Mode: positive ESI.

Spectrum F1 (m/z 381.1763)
141.127/1.000 <C9H17O+>
169.122/0.978 <C10H17O2+>
133.101/0.298 <C10H13+>
109.101/0.234 <C8H13+>
151.112/0.214 <C10H15O+>
141.017/0.214 <C6H5O4+>
107.086/0.129 <C8H11+>
170.127/0.113
142.129/0.093
123.117/0.092 <C9H15+>
91.055/0.070 <C7H7+>
205.087/0.069 <C12H13O3+>
95.012/0.053 <C5H3O2+>
134.108/0.052
ID: Ion C16H29O10+, likely [M+H]+ of C16H28O10; structure open. It comes off at 191 s.

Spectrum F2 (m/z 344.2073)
85.029/1.000 <C4H5O2+>
344.208/0.897 <precursor>
137.096/0.656 <C9H13O+>
147.081/0.652 <C10H11O+>
119.085/0.652 <C9H11+>
239.127/0.619 <C13H19O4+>
165.091/0.599 <C10H13O2+>
95.086/0.473 <C7H11+>
144.102/0.333 <C7H14NO2+>
267.124/0.174 <C14H19O5+ loss of C3H11NO>
240.132/0.120
109.101/0.109 <C8H13+>
285.133/0.105 <C14H21O6+ loss of C3H9N>
148.085/0.104
ID: Lipid: CAR 10:2;O2 (C17H29NO6, [M+H]+). It comes off at 192 s.

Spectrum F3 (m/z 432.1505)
221.081/1.000 <C12H13O4+>
253.143/0.200
175.076/0.199 <C11H11O2+>
147.081/0.163 <C10H11O+>
85.030/0.144
222.084/0.131
203.071/0.116 <C12H11O3+>
177.092/0.092 <C11H13O2+>
144.101/0.075
151.112/0.066 <C10H15O+>
193.087/0.053 <C11H13O3+>
130.087/0.046
169.122/0.045 <C10H17O2+>
256.154/0.043 <C13H22NO4+>
ID: Ion C18H26NO11+, likely [M+NH4]+ of C18H22O11; structure open. It comes off at 196 s.

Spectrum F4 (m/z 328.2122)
139.112/1.000 <C9H15O+>
167.107/0.999 <C10H15O2+>
328.213/0.550 <precursor>
85.029/0.488 <C4H5O2+>
144.101/0.256
107.086/0.244 <C8H11+>
123.118/0.176
149.098/0.136
168.110/0.135
105.070/0.128 <C8H9+>
81.070/0.095 <C6H9+>
140.115/0.094
269.141/0.092
175.074/0.086
ID: acylcarnitine; CAR 10:2;O; C17H29NO5; [M+H]+. It comes off at 196 s.

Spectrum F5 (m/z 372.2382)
372.239/1.000 <precursor>
133.101/0.338 <C10H13+>
151.112/0.265 <C10H15O+>
81.070/0.238 <C6H9+>
123.117/0.203 <C9H15+>
144.102/0.191 <C7H14NO2+>
107.085/0.152
125.096/0.143 <C8H13O+>
109.102/0.138
85.028/0.135 <C4H5O2+>
197.027/0.133
169.123/0.094 <C10H17O2+>
105.070/0.091 <C8H9+>
135.115/0.090
ID: acylcarnitine; CAR 12:2;O2; C19H33NO6; [M+H]+. It comes off at 203 s.

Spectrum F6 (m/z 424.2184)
149.133/1.000 <C11H17+>
195.138/0.240 <C12H19O2+>
167.143/0.214 <C11H19O+>
177.128/0.182 <C12H17O+>
141.019/0.174 <C6H5O4+>
135.116/0.138 <C10H15+>
150.135/0.123
93.070/0.108 <C7H9+>
107.086/0.098 <C8H11+>
99.081/0.083 <C6H11O+>
213.149/0.067 <C12H21O3+>
111.044/0.065 <C6H7O2+>
121.101/0.062 <C9H13+>
159.116/0.058 <C12H15+>
ID: Ion C18H34NO10+, likely [M+NH4]+ of C18H30O10; structure open. It comes off at 213 s.

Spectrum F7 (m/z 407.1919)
149.133/1.000 <C11H17+>
195.138/0.257 <C12H19O2+>
167.144/0.193 <C11H19O+>
141.019/0.174 <C6H5O4+>
177.127/0.155 <C12H17O+>
135.117/0.154 <C10H15+>
93.070/0.140 <C7H9+>
107.086/0.137 <C8H11+>
150.136/0.114
99.080/0.103 <C6H11O+>
121.101/0.072 <C9H13+>
151.113/0.057 <C10H15O+>
113.096/0.056 <C7H13O+>
81.072/0.056
ID: Ion C18H31O10+, likely [M+H]+ of C18H30O10; structure open. It comes off at 213 s.

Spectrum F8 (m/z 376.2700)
376.270/1.000 <precursor>
85.028/0.646 <C4H5O2+>
95.086/0.446 <C7H11+>
151.148/0.313 <C11H19+>
109.102/0.219 <C8H13+>
144.101/0.171 <C7H14NO2+>
197.154/0.128 <C12H21O2+>
141.128/0.127 <C9H17O+>
105.068/0.106
161.133/0.104 <C12H17+>
81.070/0.104 <C6H9+>
121.101/0.102 <C9H13+>
179.142/0.100
156.141/0.093
ID: Level 3: CAR 12:0;O2 | C19H37NO6 | [M+H]+. The places of the oxygens and of any double bond are not determined. It comes off at 215 s.

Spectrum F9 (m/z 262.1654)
121.102/1.000 <C9H13+>
149.096/0.936 <C10H13O+>
167.107/0.760 <C10H15O2+ loss of C2H9NO3>
151.075/0.599 <C9H11O2+>
107.085/0.354 <C8H11+>
131.087/0.335
191.106/0.236 <C12H15O2+ loss of H9NO3>
145.102/0.186 <C11H13+>
93.069/0.179 <C7H9+>
163.114/0.150
185.118/0.146 <C10H17O3+ loss of C2H7NO2>
107.050/0.141
119.085/0.140 <C9H11+>
123.078/0.135
ID: Ion C12H24NO5+, likely [M+NH4]+ of C12H20O5; structure open. It comes off at 219 s.

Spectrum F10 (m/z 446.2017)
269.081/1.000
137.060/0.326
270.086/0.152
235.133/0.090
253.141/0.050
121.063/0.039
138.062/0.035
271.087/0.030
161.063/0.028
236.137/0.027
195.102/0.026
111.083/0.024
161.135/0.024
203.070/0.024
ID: No confident match or formula. It comes off at 225 s.

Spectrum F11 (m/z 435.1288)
107.049/1.000 <C7H7O+>
153.055/0.327 <C8H9O3+>
259.097/0.303 <C15H15O4+>
141.019/0.097 <C6H5O4+>
108.053/0.088
113.024/0.047 <C5H5O3+>
260.102/0.044
85.029/0.040
159.030/0.038
245.119/0.035
154.057/0.030
259.143/0.025
149.062/0.023
151.076/0.020
ID: Ion C21H23O10+, likely [M+H]+ of C21H22O10; structure open. It comes off at 226 s.

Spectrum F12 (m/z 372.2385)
372.239/1.000 <precursor>
133.101/0.419 <C10H13+>
85.028/0.400 <C4H5O2+>
109.101/0.366 <C8H13+>
144.102/0.269 <C7H14NO2+>
151.112/0.225 <C10H15O+>
95.086/0.178 <C7H11+>
193.122/0.132 <C12H17O2+>
135.117/0.132 <C10H15+>
127.111/0.127 <C8H15O+>
105.070/0.121 <C8H9+>
95.049/0.120 <C6H7O+>
123.117/0.108 <C9H15+>
107.084/0.098
ID: acylcarnitine; CAR 12:2;O2; C19H33NO6; [M+H]+. It comes off at 226 s.

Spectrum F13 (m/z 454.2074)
278.175/1.000 <C16H24NO3+>
86.097/0.184 <C5H12N+>
279.179/0.173
141.019/0.060 <C6H5O4+>
276.160/0.054 <C16H22NO3+>
168.139/0.053 <C10H18NO+>
149.061/0.044 <C9H9O2+>
193.086/0.035
260.165/0.026
113.023/0.023
112.076/0.022
ID: Ion C22H32NO9+, likely [M+H]+ of C22H31NO9; structure open. Class: Organooxygen compounds. It comes off at 227 s.
Possible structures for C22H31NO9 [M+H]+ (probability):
- 0.12 O=C(O)C1OC(Oc2cc(CCCCC(=O)N3CCCCC3)ccc2O)C(O)C(O)C1O (in silico)
- 0.10 O=C(O)C1OC(Oc2ccc(CCCCC(=O)N3CCCCC3)cc2O)C(O)C(O)C1O (in silico)
- 0.78 not listed

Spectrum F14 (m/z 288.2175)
85.029/1.000 <C4H5O2+>
144.102/0.173 <C7H14NO2+>
288.216/0.164 <precursor>
165.055/0.147
229.146/0.118
166.058/0.115
145.102/0.085
133.103/0.083
131.086/0.078 <C10H11+>
219.141/0.075
135.116/0.068 <C10H15+>
144.081/0.066 <C10H10N+>
208.105/0.064
189.128/0.063 <C13H17O+ loss of C2H13NO3>
ID: Composition C15H30NO4+; not identified further. Class: Fatty Acyls. It comes off at 230 s.

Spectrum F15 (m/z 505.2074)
329.175/1.000 <C20H25O4+>
147.044/0.249 <C9H7O2+>
293.154/0.221 <C20H21O2+>
330.177/0.199
141.018/0.149 <C6H5O4+>
311.165/0.127 <C20H23O3+>
213.093/0.115
253.197/0.109
294.159/0.070
331.184/0.046
131.086/0.043 <C10H11+>
145.101/0.042 <C11H13+>
253.123/0.042 <C17H17O2+>
251.139/0.037
ID: Ion C26H33O10+, likely [M+H]+ of C26H32O10; structure open. It comes off at 234 s.

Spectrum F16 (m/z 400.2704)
400.270/1.000 <precursor>
161.134/0.659
121.102/0.497 <C9H13+>
85.029/0.385 <C4H5O2+>
144.102/0.375 <C7H14NO2+>
133.100/0.305 <C10H13+>
95.086/0.241 <C7H11+>
197.154/0.240 <C12H21O2+>
113.097/0.214 <C7H13O+>
179.144/0.167 <C12H19O+>
93.070/0.157 <C7H9+>
223.171/0.151
121.064/0.141 <C8H9O+>
205.160/0.140 <C14H21O+>
ID: Lipid: CAR 14:2;O2 (C21H37NO6, [M+H]+). Only the carbons, unsaturation and extra oxygens of the chain are known. It comes off at 236 s.

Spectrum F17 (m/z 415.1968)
239.165/1.000 <C14H23O3+>
179.143/0.190 <C12H19O+>
240.167/0.158
221.153/0.096 <C14H21O2+>
203.143/0.049 <C14H19O+>
123.081/0.046 <C8H11O+>
161.132/0.046 <C12H17+>
147.081/0.041 <C10H11O+>
175.149/0.038
193.160/0.038
113.024/0.035
119.085/0.026
159.030/0.026
181.087/0.025
ID: Ion C20H31O9+, likely [M+H]+ of C20H30O9; structure open. It comes off at 244 s.

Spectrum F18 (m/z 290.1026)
201.055/1.000 <C12H9O3+ loss of C3H7NO2>
143.049/0.559 <C10H7O+>
115.054/0.451 <C9H7+>
171.044/0.342 <C11H7O2+>
109.101/0.232
151.112/0.172
133.102/0.143 <C10H13+>
202.059/0.135
159.044/0.130 <C10H7O2+>
107.086/0.125 <C8H11+>
131.085/0.124 <C10H11+>
116.059/0.123
169.122/0.116
119.086/0.112 <C9H11+>
ID: Composition C15H16NO5+; not identified further. Class: Carboxylic acids and derivatives. It comes off at 249 s.

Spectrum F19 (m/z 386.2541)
85.029/1.000 <C4H5O2+>
386.254/0.807 <precursor>
281.176/0.318 <C16H25O4+>
161.133/0.309 <C12H17+>
179.142/0.201 <C12H19O+>
144.101/0.151 <C7H14NO2+>
119.087/0.130
207.141/0.121
282.179/0.110
171.117/0.101 <C13H15+>
145.106/0.091
189.128/0.089 <C13H17O+>
135.117/0.089 <C10H15+>
137.131/0.089
ID: Level 3: CAR 13:2;O2 | C20H35NO6 | [M+H]+. The places of the oxygens and of any double bond are not determined. It comes off at 252 s.

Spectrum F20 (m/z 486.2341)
177.091/1.000 <C11H13O2+>
275.168/0.495 <C20H21N+•>
137.060/0.454 <C8H9O2+>
257.154/0.298 <C17H21O2+>
141.018/0.268 <C6H5O4+>
163.076/0.156 <C10H11O2+>
185.117/0.150 <C10H17O3+>
178.093/0.144
247.169/0.131 <C16H23O2+>
231.140/0.118
161.061/0.117
277.220/0.115
277.069/0.112
85.029/0.102 <C4H5O2+>
ID: Composition C23H36NO10+; not identified further. It comes off at 259 s.

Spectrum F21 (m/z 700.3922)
204.087/1.000 <C8H14NO5+>
138.055/0.702 <C7H8NO2+>
186.077/0.500 <C8H12NO4+>
168.066/0.379 <C8H10NO3+>
285.259/0.337 <C21H33+>
144.066/0.216 <C6H10NO3+>
126.055/0.140 <C6H8NO2+>
231.142/0.122
135.118/0.121
205.092/0.087
189.164/0.079 <C14H21+>
286.261/0.073
139.057/0.069
222.099/0.065
ID: Composition C35H58NO13+; not identified further. Class: Steroids and steroid derivatives. It comes off at 259 s.

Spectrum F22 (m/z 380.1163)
169.065/1.000 <C12H9O+>
215.072/0.973
141.070/0.613 <C11H9+>
187.076/0.400 <C12H11O2+>
197.060/0.343 <C13H9O2+>
300.160/0.313 <C18H22NO3+ loss of SO3>
112.076/0.292 <C6H10NO+>
149.062/0.219
216.075/0.171
188.082/0.136
173.058/0.124
131.049/0.117 <C9H7O+>
170.069/0.108
164.111/0.076
ID: Ion C18H22NO6S+, likely [M+H]+ of C18H21NO6S; structure open. It comes off at 263 s.

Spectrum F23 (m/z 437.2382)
197.190/1.000 <C13H25O+>
207.175/0.552 <C14H23O+>
225.185/0.403 <C14H25O2+>
189.165/0.325 <C14H21+>
95.085/0.257 <C7H11+>
141.018/0.234 <C6H5O4+>
109.102/0.208 <C8H13+>
123.116/0.204 <C9H15+>
198.195/0.187
263.161/0.136
137.097/0.132
179.180/0.132 <C13H23+>
107.085/0.123 <C8H11+>
147.115/0.123
ID: Ion C20H37O10+, likely [M+H]+ of C20H36O10; structure open. Class: Fatty Acyls. It comes off at 266 s.

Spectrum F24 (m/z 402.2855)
402.287/1.000 <precursor>
155.143/0.424 <C10H19O+>
137.133/0.359 <C10H17+>
95.085/0.336 <C7H11+>
163.149/0.301 <C12H19+>
121.101/0.235 <C9H13+>
181.159/0.162 <C12H21O+>
144.103/0.162
121.066/0.121 <C8H9O+>
93.071/0.113 <C7H9+>
107.086/0.112 <C8H11+>
85.029/0.109 <C4H5O2+>
325.204/0.108
199.167/0.103
ID: Composition C21H40NO6+; not identified further. It comes off at 272 s.

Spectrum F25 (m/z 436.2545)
189.164/1.000 <C14H21+>
207.175/0.887 <C14H23O+>
141.019/0.355 <C6H5O4+>
133.103/0.247
163.148/0.240 <C12H19+>
165.164/0.217 <C12H21+>
95.085/0.214 <C7H11+>
109.101/0.190 <C8H13+>
137.096/0.176 <C9H13O+>
225.185/0.160 <C14H25O2+>
123.118/0.151 <C9H15+>
119.086/0.145 <C9H11+>
190.169/0.142
149.132/0.139 <C11H17+>
ID: Ion C20H38NO9+, likely [M+NH4]+ of C20H34O9; structure open. It comes off at 277 s.

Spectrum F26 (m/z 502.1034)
145.065/1.000 <C10H9O+>
141.018/0.657 <C6H5O4+>
117.070/0.508 <C9H9+>
273.024/0.344 <C16H11Cl2+>
275.022/0.259
209.118/0.205 <C12H17O3+>
238.055/0.197
291.034/0.154 <C16H13Cl2O+>
113.024/0.120 <C5H5O3+>
293.030/0.105 <C13H9O8+>
146.068/0.104
251.127/0.097 <C14H19O4+>
159.029/0.094 <C6H7O5+>
227.063/0.069
ID: Ion C22H26Cl2NO8+, likely [M+NH4]+ of C22H22Cl2O8; structure open. It comes off at 280 s.

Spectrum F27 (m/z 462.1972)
209.118/1.000 <C12H17O3+>
251.128/0.377 <C14H19O4+>
210.121/0.138
252.133/0.060
ID: Ion C20H32NO11+, likely [M+NH4]+ of C20H28O11; structure open. It comes off at 282 s.

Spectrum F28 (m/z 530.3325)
257.227/1.000 <C19H29+>
283.243/0.695 <C21H31+>
301.253/0.312 <C21H33O+>
258.230/0.290
141.019/0.265 <C6H5O4+>
275.002/0.234
317.175/0.203
147.117/0.169 <C11H15+>
277.001/0.148
161.134/0.125 <C12H17+>
175.149/0.113 <C13H19+>
357.279/0.104 <C24H37O2+>
284.246/0.099
159.029/0.093 <C6H7O5+>
ID: Ion C27H48NO9+, likely [M+NH4]+ of C27H44O9; structure open. Class: Steroids and steroid derivatives. It comes off at 283 s.
Possible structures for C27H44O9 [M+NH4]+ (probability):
- 0.13 Pregnanetriol 3a-O-b-glucuronide, CC(O)C1(O)CCC2C3CCC4CC(OC5OC(C(=O)O)C(O)C(O)C5O)CCC4(C)C3CCC21C
- 0.04 CC12CCC(O)CC1CCC1C2CCC2(C)C(C(CO)OC3OC(C(=O)O)C(O)C(O)C3O)CCC12
- 0.83 not listed

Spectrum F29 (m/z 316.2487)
85.029/1.000 <C4H5O2+>
316.249/0.282 <precursor>
257.177/0.221
144.104/0.210
149.130/0.106
155.143/0.089 <C10H19O+>
149.059/0.087 <C9H9O2+>
105.035/0.076 <C7H5O+>
109.068/0.072
95.085/0.069 <C7H11+>
105.070/0.059 <C8H9+>
147.116/0.050 <C11H15+>
ID: Composition C17H34NO4+; not identified further. Class: Fatty Acyls. It comes off at 285 s.

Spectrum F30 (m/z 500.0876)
247.008/1.000 <C14H9Cl2+>
249.005/0.637
261.024/0.383 <C15H11Cl2+>
212.039/0.305 <C14H9Cl+•>
263.021/0.224
248.011/0.153
289.019/0.126 <C16H11Cl2O+>
141.018/0.104 <C6H5O4+>
214.037/0.082
307.030/0.078 <C16H13Cl2O2+>
291.015/0.076
250.008/0.075
226.055/0.066
262.026/0.058
ID: Composition C22H24Cl2NO8+; not identified further. It comes off at 288 s.

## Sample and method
Sample origin: Homo sapiens
Acquired on: maXis
Treatment: flash freeze
Material: urine
Title: Urine Storage Study 5.16.22
